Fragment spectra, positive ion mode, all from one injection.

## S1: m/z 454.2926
216.056 = 3 | 282.281 = 8 C18H36NO+ | 313.274 = 87 C19H37O3+ | 314.278 = 16 | 393.245 = 5 | 436.282 = 29 C21H43NO6P+ | 437.277 = 4 | 454.294 = 100 C21H45NO7P+ precursor
Annotation?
lysophosphatidylethanolamine; LPE 16:0; C21H44NO7P; [M+H]+. Observed at 8.2 min.

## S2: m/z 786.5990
125.001 = 5 C2H6O4P+ | 184.074 = 100 C5H15NO4P+ | 185.076 = 3 | 784.591 = 15 | 786.601 = 18 C44H85NO8P+ precursor
Identity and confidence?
Fragments are those of a phosphatidylcholine. Mass fits PC 36:2, C44H84NO8P, as [M+H]+. Observed at 10.0 min.

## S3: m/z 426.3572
85.028 = 10 C4H5O2+ | 129.074 = 1 | 138.055 = 1 C7H8NO2+ | 144.101 = 2 | 184.072 = 1 | 212.108 = 1 | 243.151 = 1 | 247.246 = 2 | 283.189 = 1 C16H27O4+ | 363.220 = 1 | 367.288 = 3 C22H39O4+ | 379.253 = 1 | 402.155 = 1 | 407.053 = 1 | 424.252 = 1 | 424.339 = 1 | 426.358 = 100 C25H48NO4+ precursor
What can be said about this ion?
acylcarnitine; CAR 18:1; C25H47NO4; [M+H]+. Observed at 8.9 min.

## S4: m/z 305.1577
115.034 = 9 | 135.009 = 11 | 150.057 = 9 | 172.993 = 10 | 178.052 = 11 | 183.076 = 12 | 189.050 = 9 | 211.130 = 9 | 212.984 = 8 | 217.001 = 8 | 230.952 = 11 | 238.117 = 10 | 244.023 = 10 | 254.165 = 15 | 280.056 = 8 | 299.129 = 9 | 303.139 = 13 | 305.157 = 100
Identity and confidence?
Unknown. Observed at 3.5 min.

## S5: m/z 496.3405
125.000 = 5 C2H6O4P+ | 184.074 = 100 C5H15NO4P+ | 185.077 = 6 | 313.276 = 3 | 496.340 = 62 C24H51NO7P+ precursor
Best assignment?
The ion is C24H51NO7P+. Observed at 8.1 min.

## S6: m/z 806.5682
125.000 = 6 C2H6O4P+ | 184.074 = 100 C5H15NO4P+ | 185.078 = 7 | 806.569 = 26 C46H81NO8P+ precursor
What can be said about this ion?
PC 38:6, C46H80NO8P, [M+H]+; phosphatidylcholine by its class-specific fragments. Observed at 10.5 min.

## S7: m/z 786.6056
124.996 = 5 | 184.074 = 100 C5H15NO4P+ | 185.076 = 7 | 649.518 = 8 | 650.532 = 4 | 783.583 = 4 | 784.584 = 10 | 786.603 = 20 C44H85NO8P+ precursor
What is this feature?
Fragments are those of a phosphatidylcholine. Mass fits PC 36:2, C44H84NO8P, as [M+H]+. Observed at 9.4 min.

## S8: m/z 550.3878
104.106 = 13 C5H14NO+ | 184.048 = 11 | 184.072 = 71 | 185.075 = 12 | 268.119 = 6 | 270.322 = 7 | 270.921 = 6 | 308.089 = 10 | 348.209 = 7 | 394.788 = 9 | 423.654 = 7 | 425.177 = 6 | 443.271 = 8 | 444.196 = 8 | 488.075 = 6 | 492.714 = 6 | 504.724 = 7 | 550.389 = 100 C28H57NO7P+ precursor
What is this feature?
LPC 20:1, C28H56NO7P, [M+H]+; lysophosphatidylcholine by its class-specific fragments. Observed at 9.3 min.

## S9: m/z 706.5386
184.074 = 100 C5H15NO4P+ | 185.079 = 5 | 439.199 = 3 | 607.401 = 3 | 703.582 = 5 | 704.469 = 16 | 704.973 = 12 | 706.537 = 26 C38H77NO8P+ precursor
Best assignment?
[M+H]+ of PC 30:0, C38H76NO8P (rule-based lipid annotation). Observed at 12.7 min.

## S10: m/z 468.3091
104.107 = 12 C5H14NO+ | 105.110 = 3 | 116.069 = 2 | 125.001 = 4 C2H6O4P+ | 166.064 = 2 | 184.075 = 57 | 185.075 = 8 | 258.949 = 2 | 260.944 = 2 | 285.242 = 3 C17H33O3+ | 339.697 = 2 | 342.170 = 2 | 344.992 = 3 | 357.076 = 2 | 374.038 = 2 | 450.300 = 4 C22H45NO6P+ | 451.300 = 2 | 468.308 = 100 C22H47NO7P+ precursor
What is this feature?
Fragments are those of a lysophosphatidylcholine. Mass fits LPC 14:0, C22H46NO7P, as [M+H]+. Observed at 7.5 min.

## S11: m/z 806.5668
125.001 = 3 | 146.983 = 6 C4H4O4P+ | 184.074 = 100 C5H15NO4P+ | 621.483 = 5 C34H70O7P+ | 623.502 = 14 | 624.508 = 7 | 745.484 = 3 | 804.555 = 18 | 806.571 = 21 C46H81NO8P+ precursor
Best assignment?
Ion C46H81NO8P+, likely [M+H]+ of C46H80NO8P; structure open. Observed at 11.4 min.

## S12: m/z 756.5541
184.074 = 100 C5H15NO4P+ | 185.077 = 5 | 756.553 = 34 C42H79NO8P+ precursor
What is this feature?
Ion C42H79NO8P+, likely [M+H]+ of C42H78NO8P; structure open. Likely class: Glycerophospholipids. Observed at 11.4 min.

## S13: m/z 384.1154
136.063 = 6 C5H6N5+ | 152.059 = 3 | 162.078 = 8 | 188.060 = 7 | 192.052 = 7 C7H6N5O2+ | 206.065 = 9 | 234.061 = 3 C8H12NO7+ | 252.073 = 100 C9H10N5O4+ | 253.066 = 6 | 384.117 = 96 C14H18N5O8+ precursor
Which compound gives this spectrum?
Tentative: S-N6-succinyladenosine (C14H17N5O8, [M+H]+), O=C(O)CC(Nc1ncnc2c1ncn2C1OC(CO)C(O)C1O)C(=O)O, or a close isomer. Observed at 3.0 min.

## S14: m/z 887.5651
133.100 = 3 | 184.073 = 7 | 203.182 = 3 | 341.304 = 26 C21H41O3+ | 343.275 = 3 | 361.278 = 4 | 625.516 = 7 | 627.443 = 3 | 627.535 = 100 C41H71O4+ | 628.539 = 44 | 629.538 = 12
What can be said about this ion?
Ion C47H84O13P+, likely [M+H]+ of C47H83O13P; structure open. Likely class: Glycerophospholipids. Observed at 10.5 min.

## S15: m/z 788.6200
124.999 = 5 C2H6O4P+ | 184.074 = 100 C5H15NO4P+ | 185.076 = 8 | 478.333 = 5 C24H49NO6P+ | 502.330 = 7 C26H49NO6P+ | 784.584 = 8 | 785.591 = 17 | 786.504 = 15 | 786.597 = 6 | 787.034 = 6 | 788.614 = 11 C44H87NO8P+ precursor
Which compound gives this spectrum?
Level 3: PC 36:1 | C44H86NO8P | [M+H]+. Observed at 13.1 min.

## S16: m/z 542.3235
78.913 = 2 | 86.096 = 3 C5H12N+ | 104.106 = 22 | 105.109 = 3 | 125.001 = 6 C2H6O4P+ | 129.057 = 1 | 184.074 = 49 C5H15NO4P+ | 185.077 = 4 | 258.109 = 2 C8H21NO6P+ | 481.241 = 3 | 489.123 = 2 | 490.202 = 2 | 524.318 = 3 C28H47NO6P+ | 540.306 = 6 | 542.326 = 100 C28H49NO7P+ precursor
Annotation?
lysophosphatidylcholine; LPC 20:5; C28H48NO7P; [M+H]+. Observed at 7.7 min.

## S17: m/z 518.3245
86.098 = 10 C5H12N+ | 104.108 = 46 C5H14NO+ | 125.001 = 9 C2H6O4P+ | 166.064 = 7 C5H13NO3P+ | 183.891 = 4 | 184.073 = 61 C5H15NO4P+ | 185.077 = 6 | 311.257 = 7 C19H35O3+ | 312.264 = 6 | 365.141 = 5 | 427.005 = 5 | 457.233 = 37 | 458.228 = 14 | 476.312 = 4 C24H47NO6P+ | 507.504 = 5 | 516.236 = 7 | 516.308 = 100 | 518.325 = 83 C26H49NO7P+ precursor
Which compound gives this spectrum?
Level 3: LPC 18:3 | C26H48NO7P | [M+H]+. Observed at 7.7 min.

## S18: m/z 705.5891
125.001 = 4 C2H6O4P+ | 184.073 = 100 C5H15NO4P+ | 185.076 = 5 | 703.577 = 15 | 705.590 = 19 C39H82N2O6P+ precursor
What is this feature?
Fragments are those of a sphingomyelin. Mass fits SM 34:0;O2, C39H81N2O6P, as [M+H]+. Observed at 11.4 min.

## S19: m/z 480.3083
93.067 = 4 | 155.011 = 3 | 216.065 = 7 | 242.279 = 4 | 308.295 = 11 C20H38NO+ | 339.288 = 83 C21H39O3+ | 340.290 = 13 | 381.173 = 3 | 419.252 = 11 | 454.208 = 3 | 462.299 = 28 C23H45NO6P+ | 463.291 = 3 | 480.307 = 100 C23H47NO7P+ precursor
Identity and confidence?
Fragments are those of a lysophosphatidylethanolamine. Mass fits LPE 18:1, C23H46NO7P, as [M+H]+. Observed at 8.4 min.

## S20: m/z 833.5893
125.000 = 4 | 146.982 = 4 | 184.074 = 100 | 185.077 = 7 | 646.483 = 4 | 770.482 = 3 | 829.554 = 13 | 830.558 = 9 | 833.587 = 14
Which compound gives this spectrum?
Unknown. Observed at 11.8 min.

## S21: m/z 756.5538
125.000 = 4 C2H6O4P+ | 184.074 = 100 C5H15NO4P+ | 185.077 = 6 | 756.554 = 20 C42H79NO8P+ precursor
Identity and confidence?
Ion C42H79NO8P+, likely [M+H]+ of C42H78NO8P; structure open. Observed at 10.6 min.

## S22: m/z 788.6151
124.999 = 6 C2H6O4P+ | 184.074 = 100 C5H15NO4P+ | 185.078 = 5 | 784.581 = 5 | 785.590 = 7 | 786.598 = 16 | 788.618 = 15 C44H87NO8P+ precursor
What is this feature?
Lipid: PC 36:1 (C44H86NO8P, [M+H]+). Observed at 10.7 min.

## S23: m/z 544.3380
86.096 = 6 C5H12N+ | 88.038 = 7 C3H6NO2+ | 97.101 = 5 C7H13+ | 104.106 = 8 C5H14NO+ | 125.000 = 4 | 184.073 = 100 C5H15NO4P+ | 185.077 = 8 | 269.225 = 3 | 296.237 = 5 | 361.274 = 14 C23H37O3+ | 442.245 = 3 | 447.659 = 3 | 483.241 = 10 | 484.250 = 4 | 507.494 = 5 | 542.272 = 4 | 542.323 = 18 | 544.336 = 61 C28H51NO7P+ precursor
Identity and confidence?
Lipid: LPC 20:4 (C28H50NO7P, [M+H]+). The chain is known only by its carbons and double bonds. Observed at 8.0 min.

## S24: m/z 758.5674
125.000 = 4 | 184.074 = 100 C5H15NO4P+ | 185.075 = 6 | 758.570 = 42 C42H81NO8P+ precursor
Identity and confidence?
Fragments are those of a phosphatidylcholine. Mass fits PC 34:2, C42H80NO8P, as [M+H]+. Observed at 9.3 min.

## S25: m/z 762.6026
124.998 = 4 | 175.133 = 5 C9H19O3+ | 184.073 = 100 C5H15NO4P+ | 185.078 = 7 | 759.567 = 4 | 759.621 = 3 | 760.589 = 11 | 760.644 = 5 | 762.599 = 12 C42H85NO8P+ precursor
What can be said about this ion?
Fragments are those of a phosphatidylcholine. Mass fits PC 34:0, C42H84NO8P, as [M+H]+. Observed at 12.1 min.

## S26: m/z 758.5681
184.073 = 100 C5H15NO4P+ | 185.079 = 8 | 758.569 = 45 C42H81NO8P+ precursor
What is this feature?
Fragments are those of a phosphatidylcholine. Mass fits PC 34:2, C42H80NO8P, as [M+H]+. Observed at 8.8 min.

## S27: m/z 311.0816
92.049 = 2 C6H6N+ | 108.043 = 4 | 154.061 = 2 C6H8N3O2+ | 155.069 = 2 | 156.011 = 15 C6H6NO2S+ | 156.077 = 26 C6H10N3O2+ | 157.014 = 1 | 157.080 = 1 | 173.058 = 1 | 218.024 = 3 C6H8N3O4S+ | 230.082 = 1 | 236.033 = 1 | 245.104 = 4 C12H13N4O2+ | 311.081 = 100 C12H15N4O4S+ precursor
Which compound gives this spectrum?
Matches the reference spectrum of Sulfadimethoxine. Formula C12H14N4O4S, ion [M+H]+, structure COc1cc(NS(=O)(=O)c2ccc(N)cc2)nc(OC)n1. Ambiguous: Sulfadoxine (COc1ncnc(NS(=O)(=O)c2ccc(N)cc2)c1OC) fits too. Observed at 4.9 min.

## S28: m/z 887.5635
81.068 = 4 | 93.071 = 3 | 136.062 = 3 | 137.133 = 3 | 155.008 = 3 | 184.076 = 9 | 203.181 = 11 C15H23+ | 269.232 = 5 | 283.244 = 3 | 341.275 = 3 | 341.306 = 25 C21H41O3+ | 342.317 = 5 | 361.277 = 6 C23H37O3+ | 625.492 = 5 | 626.527 = 6 | 627.537 = 100 C41H71O4+ | 628.540 = 46 | 629.544 = 17
What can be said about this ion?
Ion C47H84O13P+, likely [M+H]+ of C47H83O13P; structure open. Likely class: Glycerophospholipids. Observed at 9.9 min.

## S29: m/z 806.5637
125.000 = 4 C2H6O4P+ | 146.981 = 5 | 184.074 = 100 C5H15NO4P+ | 185.077 = 6 | 747.491 = 4 | 804.552 = 17 | 806.567 = 18 C46H81NO8P+ precursor
Best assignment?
Ion C46H81NO8P+, likely [M+H]+ of C46H80NO8P; structure open. Likely class: Glycerophospholipids. Observed at 13.2 min.

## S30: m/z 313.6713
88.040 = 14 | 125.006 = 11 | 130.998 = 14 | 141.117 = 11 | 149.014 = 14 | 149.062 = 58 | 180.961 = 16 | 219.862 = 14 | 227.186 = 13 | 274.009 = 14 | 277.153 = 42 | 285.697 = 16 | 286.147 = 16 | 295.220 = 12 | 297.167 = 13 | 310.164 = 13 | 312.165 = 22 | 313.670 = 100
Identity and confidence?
No confident match or formula. Observed at 8.4 min.

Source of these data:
Organism or sample type: Mus musculus
Acquired on: Bruker impact HD (Q-TOF)
Time: embryonic day 17.5
Material: fetal liver
Data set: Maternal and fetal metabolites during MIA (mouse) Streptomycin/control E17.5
